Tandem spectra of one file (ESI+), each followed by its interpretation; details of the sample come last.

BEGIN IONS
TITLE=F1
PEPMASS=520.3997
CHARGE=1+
86.0602 72 C4H8NO+
87.0441 13 C4H7O2+
104.0706 64 C4H10NO2+
104.1071 15 C5H14NO+
109.1010 14 C8H13+
161.1324 13 C12H17+
184.0732 20 C9H12O4+•
215.1790 13 C16H23+
381.3160 30
484.3785 100 C31H50NO3+ (2 H2O lost)
END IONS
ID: C31H54NO5+; most likely C31H53NO5 as [M+H]+. No structure assigned. Class: Steroids and steroid derivatives. (p = 0.83). RT 369 s.
Candidates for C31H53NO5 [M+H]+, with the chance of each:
CC(CCCC(C)C1CCC2C3CCC4CC(O)CCC4(C)C3CC(O)C12C)C(=O)NCCCC(=O)O (in silico), p=20%
something else, p=80%

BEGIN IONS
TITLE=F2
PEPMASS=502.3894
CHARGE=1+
86.0602 100 C4H8NO+
87.0442 17 C4H7O2+
104.0706 75 C4H10NO2+
135.1169 16 C10H15+
145.1013 16 C11H13+
147.1170 16 C11H15+
159.1169 16 C12H15+
215.1792 15 C16H23+
381.3157 39 C27H41O+
484.3782 95 C31H50NO3+ (H2O lost)
END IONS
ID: Ion formula C31H52NO4+; adduct and structure open. Class: Steroids and steroid derivatives. (p = 0.95). RT 370 s.

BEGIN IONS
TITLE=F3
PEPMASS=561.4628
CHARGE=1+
86.0965 30 C5H12N+
107.0857 5 C8H11+
109.1011 6 C8H13+
128.1069 38 C7H14NO+
145.1335 100 C7H17N2O+
147.1167 5 C11H15+
159.1167 4 C12H15+
161.1326 4 C12H17+
525.4413 66
543.4524 15
END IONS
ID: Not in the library, but it fragments like N-acetyl-cadaverine-CDCA (CC(=O)NCCCCCNC(=O)CCC(C)C1CCC2C3C(O)CC4CC(O)CCC4(C)C3CCC12C) offset by +42.0470 = +C3H6. That gives C34H60N2O4 ([M+H]+). The link is tentative. RT 371 s.

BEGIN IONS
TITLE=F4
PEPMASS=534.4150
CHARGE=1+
100.0757 11 C5H10NO+
105.0335 13 C7H5O+
113.0597 4 C6H9O2+
118.0862 2
149.0598 100 C9H9O2+
150.0632 3
193.0859 15 C11H13O3+
307.1174 2
351.1439 2
498.3939 4 C32H52NO3+ (2 H2O lost)
END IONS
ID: Ion formula probably C32H56NO5+. (p = 0.76). RT 374 s.

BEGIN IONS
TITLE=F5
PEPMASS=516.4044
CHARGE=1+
100.0757 100 C5H10NO+
101.0598 5 C5H9O2+
109.1011 4 C8H13+
118.0863 18 C5H12NO2+
147.1169 4 C11H15+
149.0597 7 C9H9O2+
161.1325 4 C12H17+
215.1794 5 C16H23+
381.3155 8 C27H41O+
498.3941 28 C32H52NO3+ (H2O lost)
END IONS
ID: Ion formula C32H54NO4+; adduct and structure open. Class: Steroids and steroid derivatives. (p = 0.99). RT 374 s.

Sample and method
Source given for the study: environmental samples
MS platform: Q Exactive
Preparation in this study: Extraction in 7:3 MeOH:water (bulk) or 9:1 ethanol:water (swabs), Oasis HLB SPE, Vanquish UHPLC Kinetex C18, Q Exactive positive-mode DDA.
Method: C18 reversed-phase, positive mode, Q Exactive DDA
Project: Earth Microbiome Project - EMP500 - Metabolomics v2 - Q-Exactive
